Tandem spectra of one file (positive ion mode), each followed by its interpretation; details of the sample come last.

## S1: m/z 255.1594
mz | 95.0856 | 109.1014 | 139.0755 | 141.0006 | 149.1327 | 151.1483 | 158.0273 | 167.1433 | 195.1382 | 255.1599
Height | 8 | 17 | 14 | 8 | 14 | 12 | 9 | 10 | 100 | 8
Ion formula C14H23O4+; adduct and structure open. RT = 8.5 min.
Annotated peaks: 255.1599 C14H23O4+ precursor; 195.1382 C12H19O2+; 167.1433 C11H19O+; 151.1483 C11H19+; 149.1327 C11H17+; 139.0755 C8H11O2+; 109.1014 C8H13+; 95.0856 C7H11+

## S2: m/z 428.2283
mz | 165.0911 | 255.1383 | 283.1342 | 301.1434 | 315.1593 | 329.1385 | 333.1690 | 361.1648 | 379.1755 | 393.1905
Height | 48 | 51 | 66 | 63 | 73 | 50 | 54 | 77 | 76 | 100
C21H34NO8+; most likely C21H30O8 as [M+NH4]+. No structure assigned. RT = 8.4 min.
Annotated peaks: 393.1905 C21H29O7+; 379.1755 C20H27O7+; 361.1648 C20H25O6+; 329.1385 C19H21O5+; 315.1593 C19H23O4+; 301.1434 C18H21O4+; 283.1342 C18H19O3+; 165.0911 C10H13O2+

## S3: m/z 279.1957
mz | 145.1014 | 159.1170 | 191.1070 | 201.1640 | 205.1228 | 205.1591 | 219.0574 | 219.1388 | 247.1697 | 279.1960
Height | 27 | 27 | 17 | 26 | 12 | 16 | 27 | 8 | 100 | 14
Ion formula C17H27O3+; adduct and structure open. RT = 9.2 min.
Annotated peaks: 279.1960 C17H27O3+ precursor; 247.1697 C16H23O2+; 219.1388 C14H19O2+; 205.1591 C14H21O+; 205.1228 C13H17O2+; 201.1640 C15H21+; 191.1070 C12H15O2+; 159.1170 C12H15+; 145.1014 C11H13+

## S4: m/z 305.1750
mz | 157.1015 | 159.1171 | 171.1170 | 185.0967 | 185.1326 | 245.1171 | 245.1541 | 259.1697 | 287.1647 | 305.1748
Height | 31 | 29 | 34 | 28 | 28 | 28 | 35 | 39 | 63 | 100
Ion formula C18H25O4+; adduct and structure open. RT = 8.4 min.
Annotated peaks: 305.1748 C18H25O4+ precursor; 287.1647 C18H23O3+; 259.1697 C17H23O2+; 245.1541 C16H21O2+; 245.1171 C15H17O3+; 185.1326 C14H17+; 185.0967 C13H13O+; 171.1170 C13H15+; 159.1171 C12H15+; 157.1015 C12H13+

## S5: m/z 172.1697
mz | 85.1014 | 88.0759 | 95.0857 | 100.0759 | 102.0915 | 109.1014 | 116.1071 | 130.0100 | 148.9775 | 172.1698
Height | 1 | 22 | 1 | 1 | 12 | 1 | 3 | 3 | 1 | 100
C10H22NO+; most likely C10H21NO as [M+H]+. No structure assigned. RT = 9.0 min.
Structure candidates for C10H21NO [M+H]+, most likely first: Decanamide, CCCCCCCCCC(N)=O: 20%; not listed: 80%
Annotated peaks: 172.1698 C10H22NO+ precursor; 116.1071 C6H14NO+; 109.1014 C8H13+; 102.0915 C5H12NO+; 100.0759 C5H10NO+; 88.0759 C4H10NO+

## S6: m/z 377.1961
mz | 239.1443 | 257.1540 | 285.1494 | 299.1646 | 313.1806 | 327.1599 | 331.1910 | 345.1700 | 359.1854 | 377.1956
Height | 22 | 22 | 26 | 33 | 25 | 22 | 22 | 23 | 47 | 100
C21H29O6+; most likely C21H28O6 as [M+H]+. No structure assigned. Class: Prenol lipids. RT = 8.4 min.
Annotated peaks: 377.1956 C21H29O6+ precursor; 359.1854 C21H27O5+; 345.1700 C20H25O5+; 331.1910 C20H27O4+; 327.1599 C20H23O4+; 313.1806 C20H25O3+; 299.1646 C19H23O3+; 285.1494 C18H21O3+; 257.1540 C17H21O2+; 239.1443 C17H19O+

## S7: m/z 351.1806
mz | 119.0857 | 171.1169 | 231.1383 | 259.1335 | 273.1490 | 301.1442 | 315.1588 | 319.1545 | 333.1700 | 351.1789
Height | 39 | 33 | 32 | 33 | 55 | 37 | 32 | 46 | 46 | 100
C19H27O6+; most likely C19H26O6 as [M+H]+. No structure assigned. RT = 8.6 min.
Annotated peaks: 351.1789 C19H27O6+ precursor; 333.1700 C19H25O5+; 319.1545 C18H23O5+; 315.1588 C19H23O4+; 301.1442 C18H21O4+; 273.1490 C17H21O3+; 259.1335 C16H19O3+; 231.1383 C15H19O2+; 171.1169 C13H15+; 119.0857 C9H11+

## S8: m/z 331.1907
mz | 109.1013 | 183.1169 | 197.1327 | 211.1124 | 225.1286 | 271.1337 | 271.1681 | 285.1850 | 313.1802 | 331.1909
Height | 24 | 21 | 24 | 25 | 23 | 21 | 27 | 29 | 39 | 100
Ion formula C20H27O4+; adduct and structure open. RT = 9.0 min.
Annotated peaks: 331.1909 C20H27O4+ precursor; 313.1802 C20H25O3+; 285.1850 C19H25O2+; 271.1337 C17H19O3+; 225.1286 C16H17O+; 211.1124 C15H15O+; 197.1327 C15H17+; 183.1169 C14H15+; 109.1013 C8H13+

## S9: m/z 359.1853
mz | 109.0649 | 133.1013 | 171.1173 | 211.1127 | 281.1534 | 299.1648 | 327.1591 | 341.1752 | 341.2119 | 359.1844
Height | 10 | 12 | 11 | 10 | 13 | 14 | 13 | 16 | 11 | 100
Ion formula C21H27O5+; adduct and structure open. RT = 8.8 min.
Annotated peaks: 359.1844 C21H27O5+ precursor; 341.1752 C21H25O4+; 327.1591 C20H23O4+; 299.1648 C19H23O3+; 281.1534 C19H21O2+; 211.1127 C15H15O+; 171.1173 C13H15+; 133.1013 C10H13+; 109.0649 C7H9O+

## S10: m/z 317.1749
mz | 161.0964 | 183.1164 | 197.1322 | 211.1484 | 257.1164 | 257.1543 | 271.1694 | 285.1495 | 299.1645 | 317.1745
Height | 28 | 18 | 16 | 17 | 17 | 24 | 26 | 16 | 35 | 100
Ion formula C19H25O4+; adduct and structure open. RT = 8.4 min.
Annotated peaks: 317.1745 C19H25O4+ precursor; 299.1645 C19H23O3+; 285.1495 C18H21O3+; 271.1694 C18H23O2+; 257.1543 C17H21O2+; 211.1484 C16H19+; 197.1322 C15H17+; 183.1164 C14H15+; 161.0964 C11H13O+

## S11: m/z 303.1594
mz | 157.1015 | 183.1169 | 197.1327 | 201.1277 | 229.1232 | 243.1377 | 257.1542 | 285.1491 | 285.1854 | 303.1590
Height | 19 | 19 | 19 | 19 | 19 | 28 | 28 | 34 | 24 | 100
Ion formula C18H23O4+; adduct and structure open. RT = 8.6 min.
Annotated peaks: 303.1590 C18H23O4+ precursor; 285.1491 C18H21O3+; 257.1542 C17H21O2+; 243.1377 C16H19O2+; 229.1232 C15H17O2+; 201.1277 C14H17O+; 197.1327 C15H17+; 183.1169 C14H15+; 157.1015 C12H13+

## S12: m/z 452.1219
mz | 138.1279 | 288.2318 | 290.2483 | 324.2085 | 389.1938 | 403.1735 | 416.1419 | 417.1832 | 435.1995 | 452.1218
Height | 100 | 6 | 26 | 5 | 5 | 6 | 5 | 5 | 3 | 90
No confident match or formula. RT = 8.6 min

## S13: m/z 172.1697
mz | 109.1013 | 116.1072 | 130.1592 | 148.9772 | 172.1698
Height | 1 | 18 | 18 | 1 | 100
C10H22NO+; most likely C10H21NO as [M+H]+. No structure assigned. Class: Carboxylic acids and derivatives. RT = 8.5 min.
Structure candidates for C10H21NO [M+H]+, most likely first: N,N-Dibutylacetamide, CCCCN(CCCC)C(C)=O: 17%; not listed: 83%
Annotated peaks: 172.1698 C10H22NO+ precursor; 130.1592 C8H20N+; 116.1072 C6H14NO+; 109.1013 C8H13+

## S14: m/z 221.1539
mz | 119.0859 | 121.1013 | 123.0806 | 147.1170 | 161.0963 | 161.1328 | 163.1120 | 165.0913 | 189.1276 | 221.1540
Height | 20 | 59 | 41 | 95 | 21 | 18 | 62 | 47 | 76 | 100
Ion formula C14H21O2+; adduct and structure open. RT = 9.0 min.
Annotated peaks: 221.1540 C14H21O2+ precursor; 189.1276 C13H17O+; 165.0913 C10H13O2+; 163.1120 C11H15O+; 161.1328 C12H17+; 161.0963 C11H13O+; 147.1170 C11H15+; 123.0806 C8H11O+; 121.1013 C9H13+; 119.0859 C9H11+

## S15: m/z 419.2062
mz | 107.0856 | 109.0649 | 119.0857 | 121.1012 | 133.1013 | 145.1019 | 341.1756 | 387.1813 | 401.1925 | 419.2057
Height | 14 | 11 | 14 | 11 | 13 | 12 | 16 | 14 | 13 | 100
Ion formula C23H31O7+; adduct and structure open. RT = 8.4 min.
Annotated peaks: 419.2057 C23H31O7+ precursor; 387.1813 C22H27O6+; 341.1756 C21H25O4+; 145.1019 C11H13+; 133.1013 C10H13+; 121.1012 C9H13+; 119.0857 C9H11+; 109.0649 C7H9O+; 107.0856 C8H11+

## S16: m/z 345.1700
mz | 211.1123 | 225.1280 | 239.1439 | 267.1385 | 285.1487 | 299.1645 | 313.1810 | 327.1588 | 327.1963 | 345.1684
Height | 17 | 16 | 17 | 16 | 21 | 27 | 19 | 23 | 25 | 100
Ion formula C20H25O5+; adduct and structure open. RT = 9.1 min.
Annotated peaks: 345.1684 C20H25O5+ precursor; 327.1588 C20H23O4+; 299.1645 C19H23O3+; 285.1487 C18H21O3+; 267.1385 C18H19O2+; 239.1439 C17H19O+; 225.1280 C16H17O+; 211.1123 C15H15O+

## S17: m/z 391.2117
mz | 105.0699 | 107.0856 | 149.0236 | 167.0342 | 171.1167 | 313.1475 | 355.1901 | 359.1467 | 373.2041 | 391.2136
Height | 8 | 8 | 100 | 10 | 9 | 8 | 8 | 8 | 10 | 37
Ion formula C22H31O6+; adduct and structure open. RT = 8.4 min.
Annotated peaks: 391.2136 C22H31O6+ precursor; 355.1901 C22H27O4+; 171.1167 C13H15+; 167.0342 C8H7O4+; 149.0236 C8H5O3+; 107.0856 C8H11+; 105.0699 C8H9+

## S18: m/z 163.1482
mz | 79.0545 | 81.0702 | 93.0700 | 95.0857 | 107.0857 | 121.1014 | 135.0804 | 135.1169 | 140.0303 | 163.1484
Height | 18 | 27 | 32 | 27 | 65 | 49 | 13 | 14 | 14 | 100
Ion formula C12H19+; adduct and structure open. May be an in-source fragment. RT = 9.2 min.
Annotated peaks: 163.1484 C12H19+ precursor; 135.1169 C10H15+; 121.1014 C9H13+; 107.0857 C8H11+; 95.0857 C7H11+; 93.0700 C7H9+; 81.0702 C6H9+; 79.0545 C6H7+

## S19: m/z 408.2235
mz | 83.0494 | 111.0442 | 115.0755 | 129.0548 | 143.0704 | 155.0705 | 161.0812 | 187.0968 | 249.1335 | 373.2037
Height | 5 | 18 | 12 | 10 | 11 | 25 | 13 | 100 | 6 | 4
C18H34NO9+; most likely C18H30O9 as [M+NH4]+. No structure assigned. Class: Carboxylic acids and derivatives. RT = 8.6 min.
Structure candidates for C18H30O9 [M+NH4]+, most likely first: COC(=O)CCCCC(=O)OCCOCCOC(=O)CCCCC(=O)OC (in silico): 16%; CCCC(C(=O)OC)C(=O)OCCOCCOC(=O)C(CCC)C(=O)OC: 5%; COC(=O)C(C(=O)OCCOCCOC(=O)C(C(=O)OC)C(C)C)C(C)C: 5%; not listed: 74%
Annotated peaks: 249.1335 C11H21O6+; 187.0968 C9H15O4+; 161.0812 C7H13O4+; 155.0705 C8H11O3+; 143.0704 C7H11O3+; 129.0548 C6H9O3+; 115.0755 C6H11O2+; 111.0442 C6H7O2+; 83.0494 C5H7O+

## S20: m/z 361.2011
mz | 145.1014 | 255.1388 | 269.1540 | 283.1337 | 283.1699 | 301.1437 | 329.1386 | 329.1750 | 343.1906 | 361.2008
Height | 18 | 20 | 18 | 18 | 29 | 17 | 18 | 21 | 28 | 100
Ion formula C21H29O5+; adduct and structure open. RT = 9.1 min.
Annotated peaks: 361.2008 C21H29O5+ precursor; 343.1906 C21H27O4+; 329.1750 C20H25O4+; 301.1437 C18H21O4+; 283.1699 C19H23O2+; 283.1337 C18H19O3+; 269.1540 C18H21O2+; 255.1388 C17H19O2+; 145.1014 C11H13+

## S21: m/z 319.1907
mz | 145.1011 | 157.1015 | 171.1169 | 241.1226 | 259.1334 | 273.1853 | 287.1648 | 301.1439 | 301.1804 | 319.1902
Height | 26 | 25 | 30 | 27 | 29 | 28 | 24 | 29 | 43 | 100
Ion formula C19H27O4+; adduct and structure open. RT = 8.7 min.
Annotated peaks: 319.1902 C19H27O4+ precursor; 301.1804 C19H25O3+; 287.1648 C18H23O3+; 273.1853 C18H25O2+; 259.1334 C16H19O3+; 241.1226 C16H17O2+; 171.1169 C13H15+; 157.1015 C12H13+; 145.1011 C11H13+

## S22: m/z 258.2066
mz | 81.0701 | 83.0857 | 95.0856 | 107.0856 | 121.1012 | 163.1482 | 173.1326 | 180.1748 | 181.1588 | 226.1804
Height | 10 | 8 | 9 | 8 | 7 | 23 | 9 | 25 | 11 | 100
Ion formula C14H28NO3+; adduct and structure open. RT = 9.2 min.
Annotated peaks: 226.1804 C13H24NO2+; 181.1588 C12H21O+; 180.1748 C12H22N+; 173.1326 C13H17+; 163.1482 C12H19+; 121.1012 C9H13+; 107.0856 C8H11+; 95.0856 C7H11+; 83.0857 C6H11+; 81.0701 C6H9+

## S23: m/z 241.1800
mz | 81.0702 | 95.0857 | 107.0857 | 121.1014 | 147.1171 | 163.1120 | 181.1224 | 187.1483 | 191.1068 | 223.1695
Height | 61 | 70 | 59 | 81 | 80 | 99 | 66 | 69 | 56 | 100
C14H25O3+; most likely C14H24O3 as [M+H]+. No structure assigned. RT = 9.2 min.
Annotated peaks: 223.1695 C14H23O2+; 187.1483 C14H19+; 181.1224 C11H17O2+; 163.1120 C11H15O+; 147.1171 C11H15+; 121.1014 C9H13+; 107.0857 C8H11+; 95.0857 C7H11+; 81.0702 C6H9+

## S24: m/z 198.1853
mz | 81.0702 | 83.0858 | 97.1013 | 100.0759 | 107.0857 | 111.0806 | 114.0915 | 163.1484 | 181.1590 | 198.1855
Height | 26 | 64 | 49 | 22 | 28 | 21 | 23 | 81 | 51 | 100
Ion formula C12H24NO+; adduct and structure open. RT = 9.1 min.
Annotated peaks: 198.1855 C12H24NO+ precursor; 181.1590 C12H21O+; 163.1484 C12H19+; 114.0915 C6H12NO+; 111.0806 C7H11O+; 107.0857 C8H11+; 100.0759 C5H10NO+; 97.1013 C7H13+; 83.0858 C6H11+; 81.0702 C6H9+

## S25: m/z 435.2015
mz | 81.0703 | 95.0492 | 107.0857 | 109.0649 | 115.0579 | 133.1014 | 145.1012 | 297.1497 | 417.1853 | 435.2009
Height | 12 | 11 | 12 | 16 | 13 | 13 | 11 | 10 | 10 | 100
Ion formula C23H31O8+; adduct and structure open. RT = 8.6 min.
Annotated peaks: 435.2009 C23H31O8+ precursor; 297.1497 C19H21O3+; 145.1012 C11H13+; 133.1014 C10H13+; 109.0649 C7H9O+; 107.0857 C8H11+; 95.0492 C6H7O+; 81.0703 C6H9+

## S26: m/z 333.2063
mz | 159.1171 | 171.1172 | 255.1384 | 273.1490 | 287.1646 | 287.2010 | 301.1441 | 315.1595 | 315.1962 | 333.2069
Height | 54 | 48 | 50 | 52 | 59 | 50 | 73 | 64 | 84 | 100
Ion formula C20H29O4+; adduct and structure open. RT = 8.9 min.
Annotated peaks: 333.2069 C20H29O4+ precursor; 315.1962 C20H27O3+; 287.2010 C19H27O2+; 287.1646 C18H23O3+; 273.1490 C17H21O3+; 255.1384 C17H19O2+; 171.1172 C13H15+; 159.1171 C12H15+

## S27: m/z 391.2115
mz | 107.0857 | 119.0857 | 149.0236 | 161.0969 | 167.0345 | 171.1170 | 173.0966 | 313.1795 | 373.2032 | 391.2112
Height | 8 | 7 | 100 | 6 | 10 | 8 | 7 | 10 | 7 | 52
Ion formula C22H31O6+; adduct and structure open. RT = 8.9 min.
Annotated peaks: 391.2112 C22H31O6+ precursor; 313.1795 C20H25O3+; 173.0966 C12H13O+; 171.1170 C13H15+; 167.0345 C8H7O4+; 161.0969 C11H13O+; 149.0236 C8H5O3+; 119.0857 C9H11+; 107.0857 C8H11+

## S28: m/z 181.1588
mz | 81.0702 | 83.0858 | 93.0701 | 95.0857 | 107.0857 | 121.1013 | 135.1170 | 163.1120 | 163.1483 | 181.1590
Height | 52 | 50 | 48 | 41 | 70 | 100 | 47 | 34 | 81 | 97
Ion formula C12H21O+; adduct and structure open. RT = 9.2 min.
Annotated peaks: 181.1590 C12H21O+ precursor; 163.1483 C12H19+; 135.1170 C10H15+; 121.1013 C9H13+; 107.0857 C8H11+; 95.0857 C7H11+; 93.0701 C7H9+; 83.0858 C6H11+; 81.0702 C6H9+

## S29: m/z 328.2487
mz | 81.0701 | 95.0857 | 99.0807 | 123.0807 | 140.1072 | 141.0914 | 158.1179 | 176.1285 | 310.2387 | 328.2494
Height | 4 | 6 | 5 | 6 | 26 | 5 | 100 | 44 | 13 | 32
[M+H]+ of C18H33NO4; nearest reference CC(C)CC1NC(=O)CCCCCCCC(C)OC(=O)CC1O, or a close isomer. RT = 9.0 min.
Annotated peaks: 328.2494 C18H34NO4+ precursor; 310.2387 C18H32NO3+; 176.1285 C8H18NO3+; 158.1179 C8H16NO2+; 140.1072 C8H14NO+; 123.0807 C8H11O+

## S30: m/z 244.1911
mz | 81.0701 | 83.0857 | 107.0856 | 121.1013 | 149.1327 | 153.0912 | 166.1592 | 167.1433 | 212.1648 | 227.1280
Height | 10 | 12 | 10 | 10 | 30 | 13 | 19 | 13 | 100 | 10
C13H26NO3+; most likely C13H25NO3 as [M+H]+. No structure assigned. Class: Fatty Acyls. RT = 8.4 min.
Annotated peaks: 212.1648 C12H22NO2+; 167.1433 C11H19O+; 166.1592 C11H20N+; 149.1327 C11H17+; 121.1013 C9H13+; 107.0856 C8H11+; 83.0857 C6H11+; 81.0701 C6H9+

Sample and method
Source given for the study: environmental samples
MS platform: Q Exactive
Preparation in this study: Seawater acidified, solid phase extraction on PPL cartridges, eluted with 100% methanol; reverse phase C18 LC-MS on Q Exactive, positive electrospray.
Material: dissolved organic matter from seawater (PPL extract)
Extract: solid phase extraction (PPL), methanol
Method: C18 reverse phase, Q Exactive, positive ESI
Project: Lab ETNP 2017 and 2018
